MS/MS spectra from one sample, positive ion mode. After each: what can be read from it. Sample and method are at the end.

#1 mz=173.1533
strong (>30%): 89.0586 173.1536 [precursor]
medium (5-30%): 75.0423 [C3H7O2+ (loss of C7H14)] 81.0673 83.0843 [C6H11+ (loss of C4H10O2)] 85.1026 87.0573 90.0608 96.0909 103.0760 [C5H11O2+ (loss of C5H10)] 104.0705 118.0942 119.0211 150.0329
C10H21O2+; most likely C10H20O2 as [M+H]+. No structure assigned. Eluted at 4.2 min.
Structure candidates for C10H20O2 [M+H]+, most likely first: 0.34 Capric acid, CCCCCCCCCC(=O)O; 0.04 Hexyl butyrate, CCCCCCOC(=O)CCC; 0.62 none of these

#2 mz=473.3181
strong (>30%): 249.0667 305.1300 [C17H22O3P+] 361.1934 [C21H30O3P+] 417.2571 [C25H38O3P+ (loss of C4H8)] 473.3185 [precursor]
medium (5-30%): 88.0770 126.1126 129.0676 [C10H9+] 250.0690 257.1052 306.1378 362.2008 418.2570 419.2613
C29H46O3P+; most likely C29H45O3P as [M+H]+. No structure assigned. Eluted at 7.6 min.
Structure candidates for C29H45O3P [M+H]+, most likely first: 0.25 CC(C)(C)c1ccc(OP(C)(=O)Oc2ccc(C(C)(C)C)cc2C(C)(C)C)c(C(C)(C)C)c1; 0.14 bis(2,4-ditert-butylphenyl) methyl phosphite, COP(Oc1ccc(C(C)(C)C)cc1C(C)(C)C)Oc1ccc(C(C)(C)C)cc1C(C)(C)C; 0.11 Cc1cc(C(C)(C)C)c(OP(O)Oc2ccc(C(C)(C)C)cc2C(C)(C)C)c(C(C)(C)C)c1; 0.50 none of these

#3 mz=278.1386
strong (>30%): 120.0797 [C8H10N+] 166.0865 [C9H12NO2+]
medium (5-30%): 85.0639 [C5H9O+] 121.0511 121.0836 150.0561 240.1275
weak (<5%): 91.0532 [C7H7+] 102.0574 116.0659 149.0614 210.0376 232.1320 [C14H18NO2+ (loss of CH2O2)] 276.2747
C15H20NO4+; most likely C15H19NO4 as [M+H]+. No structure assigned. Eluted at 3.4 min.
Structure candidates for C15H19NO4 [M+H]+, most likely first: 0.07 CC(C)CC(=O)C(=O)NC(Cc1ccccc1)C(=O)O (in silico); 0.05 2-(5-oxohexanoylamino)-3-phenylpropanoic acid, CC(=O)CCCC(=O)NC(Cc1ccccc1)C(=O)O; 0.88 none of these

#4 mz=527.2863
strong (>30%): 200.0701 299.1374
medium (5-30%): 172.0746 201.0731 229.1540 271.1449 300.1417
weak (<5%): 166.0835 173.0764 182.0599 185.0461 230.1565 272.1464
Not annotated. Eluted at 3.3 min.

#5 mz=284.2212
strong (>30%): 86.0959 [C5H12N+] 132.1005 [C6H14NO2+]
medium (5-30%): 93.0675 135.1129 136.1206 189.0946 266.2089 [C16H28NO2+ (loss of H2O)]
weak (<5%): 97.0557 153.1281 156.0636 [C7H10NO3+] 166.0621 205.8505 207.1015 241.1150
C16H30NO3+; most likely C16H29NO3 as [M+H]+. No structure assigned. Eluted at 4.1 min.

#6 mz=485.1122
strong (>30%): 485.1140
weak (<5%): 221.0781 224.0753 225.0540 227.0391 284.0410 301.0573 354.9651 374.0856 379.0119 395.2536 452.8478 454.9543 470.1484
Ion formula C23H21F3N2NaO3S+; adduct and structure open. This ion alone may not settle the call. Eluted at 5.9 min.

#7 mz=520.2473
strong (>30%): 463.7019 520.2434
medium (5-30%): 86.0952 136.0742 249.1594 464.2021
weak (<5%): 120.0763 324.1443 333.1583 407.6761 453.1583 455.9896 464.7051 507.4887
Not annotated. Eluted at 3.7 min.

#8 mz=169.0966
strong (>30%): 169.0958 [precursor]
medium (5-30%): 85.0759 [C4H9N2+ (loss of C4H4O2)] 98.0595 [C5H8NO+ (loss of C3H5NO)] 108.0678 151.0887
weak (<5%): 116.9681
C8H13N2O2+; most likely C8H12N2O2 as [M+H]+. No structure assigned. Eluted at 6.8 min.
Structure candidates for C8H12N2O2 [M+H]+, most likely first: 0.15 3-[2-[[(Z)-3-oxoprop-1-enyl]amino]ethylamino]prop-2-enal, O=CC=CNCCNC=CC=O; 0.85 none of these

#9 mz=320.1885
strong (>30%): 166.0530 [C5H12NO3S+] 256.1901 [C14H26NO3+ (loss of CH4OS)]
medium (5-30%): 86.0948 [C5H12N+] 102.0547 [C4H8NO2+] 116.0699 [C5H10NO2+] 149.0258 [C5H9O3S+] 180.1730 [C12H22N+] 192.0759 210.1859 [C13H24NO+] 220.0726 257.1913 287.1448 315.1430 320.1902 [precursor]
C15H30NO4S+; most likely C15H29NO4S as [M+H]+. No structure assigned. Eluted at 3.3 min.
Structure candidates for C15H29NO4S [M+H]+, most likely first: 0.16 2-(decanoylamino)-4-methylsulfinylbutanoic acid, CCCCCCCCCC(=O)NC(CCS(C)=O)C(=O)O (in silico); 0.84 none of these

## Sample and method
Species: Escherichia coli
MS platform: maXis 4G
This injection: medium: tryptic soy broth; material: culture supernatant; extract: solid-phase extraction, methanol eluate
Title: AMG Bloom Attack
Keywords: bacteria, cultures, bloom
